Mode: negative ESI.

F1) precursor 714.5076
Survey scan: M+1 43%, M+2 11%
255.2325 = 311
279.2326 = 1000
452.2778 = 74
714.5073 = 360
Level 3: PE 16:0_18:2 | C39H74NO8P | [M-H]-. Double-bond positions are not determined. Elutes at 13.4 min. CE 21.5.
Peak assignments: 714.5073 precursor; 452.2778 C21H43NO7P-; 279.2326 C18H31O2-; 255.2325 C16H31O2-

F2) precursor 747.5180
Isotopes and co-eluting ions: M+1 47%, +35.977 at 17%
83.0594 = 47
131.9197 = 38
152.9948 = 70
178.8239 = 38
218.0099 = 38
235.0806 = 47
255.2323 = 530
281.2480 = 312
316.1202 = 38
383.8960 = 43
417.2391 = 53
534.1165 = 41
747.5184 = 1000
Head-group and chain ions give phosphatidylglycerol (or its isomer BMP): PG 16:0_18:1, C40H77O10P, [M-H]-. Double-bond positions are not determined. Elutes at 13.5 min. CE 21.5.
Peak assignments: 747.5184 precursor; 281.2480 C18H33O2-; 255.2323 C16H31O2-; 152.9948 C3H6O5P-

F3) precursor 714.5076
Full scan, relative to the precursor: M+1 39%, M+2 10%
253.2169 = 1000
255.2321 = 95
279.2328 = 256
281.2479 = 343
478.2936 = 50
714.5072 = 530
C39H73NO8P-; most likely C39H74NO8P as [M-H]-. No structure assigned. Likely class: Glycerophospholipids. Elutes at 13.2 min. CE 21.5.
Peak assignments: 714.5072 precursor; 478.2936 C23H45NO7P-; 281.2479 C18H33O2-; 279.2328 C18H31O2-; 255.2321 C16H31O2-; 253.2169 C16H29O2-

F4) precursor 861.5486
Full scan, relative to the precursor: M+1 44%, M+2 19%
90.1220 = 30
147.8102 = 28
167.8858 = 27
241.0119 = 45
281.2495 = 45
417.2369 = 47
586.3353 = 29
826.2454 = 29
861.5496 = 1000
phosphatidylinositol; PI 18:1_18:1; C45H83O13P; [M-H]-. Chain lengths come from the fragments; sn-positions and double-bond positions are open. Elutes at 13.3 min. CE 21.5.
Peak assignments: 861.5496 precursor; 241.0119 C6H10O8P-

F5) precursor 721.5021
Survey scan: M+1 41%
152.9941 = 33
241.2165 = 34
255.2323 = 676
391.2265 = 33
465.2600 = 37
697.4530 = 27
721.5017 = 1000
Fragments are those of a phosphatidylglycerol (or its isomer BMP). Mass fits PG 16:0_16:0, C38H75O10P, as [M-H]-. Branching and the place of the chain on the backbone are not determined. Elutes at 13.3 min. CE 21.5.
Peak assignments: 721.5017 precursor; 391.2265 C26H31O3-; 255.2323 C16H31O2-; 241.2165 C15H29O2-

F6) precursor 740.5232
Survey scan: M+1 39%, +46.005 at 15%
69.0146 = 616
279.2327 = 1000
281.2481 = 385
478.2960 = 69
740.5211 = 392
C41H75NO8P-; most likely C41H76NO8P as [M-H]-. No structure assigned. Likely class: Glycerophospholipids. Elutes at 13.5 min. CE 21.5.
Peak assignments: 740.5211 precursor; 281.2481 C18H33O2-; 279.2327 C18H31O2-

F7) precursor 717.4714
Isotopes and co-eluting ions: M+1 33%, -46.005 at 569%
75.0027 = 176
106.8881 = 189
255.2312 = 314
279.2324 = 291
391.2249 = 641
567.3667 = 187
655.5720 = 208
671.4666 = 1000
Composition C38H70O10P-; not identified further. Likely class: Glycerophospholipids. Elutes at 13.1 min. CE 21.5.
Peak assignments: 671.4666 C37H68O8P-; 391.2249 C19H36O6P-; 279.2324 C18H31O2-

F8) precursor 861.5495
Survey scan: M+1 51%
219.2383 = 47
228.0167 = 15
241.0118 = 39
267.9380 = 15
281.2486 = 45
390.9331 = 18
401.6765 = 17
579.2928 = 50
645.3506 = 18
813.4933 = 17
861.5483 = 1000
Head-group and chain ions give phosphatidylinositol: PI 18:1_18:1, C45H83O13P, [M-H]-. Double-bond positions are not determined. Elutes at 13.5 min. CE 21.5.
Peak assignments: 861.5483 precursor; 813.4933 C43H74O12P-; 579.2928 C27H48O11P-; 281.2486 C18H33O2-; 241.0118 C6H10O8P-

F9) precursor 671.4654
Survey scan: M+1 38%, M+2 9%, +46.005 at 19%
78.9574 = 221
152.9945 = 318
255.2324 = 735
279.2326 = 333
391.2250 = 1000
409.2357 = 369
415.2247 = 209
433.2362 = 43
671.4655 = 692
PA 16:0_18:2, C37H69O8P, [M-H]-; phosphatidic acid by its class-specific fragments. Chain lengths come from the fragments; sn-positions and double-bond positions are open. Co-elutes with F7, which gives this ion as a fragment: possibly formed in the source. Elutes at 13.2 min. CE 21.5.
Peak assignments: 671.4655 precursor; 433.2362 C21H38O7P-; 415.2247 C21H36O6P-; 409.2357 C19H38O7P-; 391.2250 C19H36O6P-; 279.2326 C18H31O2-; 255.2324 C16H31O2-

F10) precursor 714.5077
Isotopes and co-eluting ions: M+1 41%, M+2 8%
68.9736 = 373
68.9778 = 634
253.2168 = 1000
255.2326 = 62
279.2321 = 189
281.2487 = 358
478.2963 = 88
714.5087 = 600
C39H73NO8P-; most likely C39H74NO8P as [M-H]-. No structure assigned. Likely class: Glycerophospholipids. Elutes at 13.0 min. CE 21.5.
Peak assignments: 714.5087 precursor; 281.2487 C18H33O2-; 279.2321 C18H31O2-; 255.2326 C16H31O2-; 253.2168 C16H29O2-

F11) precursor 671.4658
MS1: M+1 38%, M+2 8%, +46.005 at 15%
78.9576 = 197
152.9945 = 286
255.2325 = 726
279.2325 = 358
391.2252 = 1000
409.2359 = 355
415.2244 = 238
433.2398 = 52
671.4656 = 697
[M-H]- of PA 16:0_18:2, C37H69O8P (rule-based lipid annotation). Chain lengths come from the fragments; sn-positions and double-bond positions are open. Elutes at 13.5 min. CE 21.5.
Peak assignments: 671.4656 precursor; 415.2244 C21H36O6P-; 409.2359 C19H38O7P-; 391.2252 C19H36O6P-; 279.2325 C18H31O2-; 255.2325 C16H31O2-

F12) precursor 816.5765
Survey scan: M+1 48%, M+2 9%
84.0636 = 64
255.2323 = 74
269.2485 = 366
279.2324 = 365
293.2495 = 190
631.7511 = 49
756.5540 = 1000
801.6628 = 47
PC 17:0_18:2, C43H82NO8P, [M+HCOO]-; phosphatidylcholine by its class-specific fragments. Elutes at 13.5 min. CE 21.5.
Peak assignments: 756.5540 C42H79NO8P-; 279.2324 C18H31O2-; 269.2485 C17H33O2-; 255.2323 C16H31O2-

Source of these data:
Source: Solanum lycopersicum
MS platform: Thermo Q Exactive Plus Orbitrap
This injection: extract: isopropanol/chloroform/methanol lipid extraction; strain: Moneymaker; treatment: hypoxia (48 h waterlogging); method: C30 reversed phase, negative mode; material: roots; chromatography: Reversed phase; Thermo Accucore C30 (150 x 2.1mm,2.6um)
Study: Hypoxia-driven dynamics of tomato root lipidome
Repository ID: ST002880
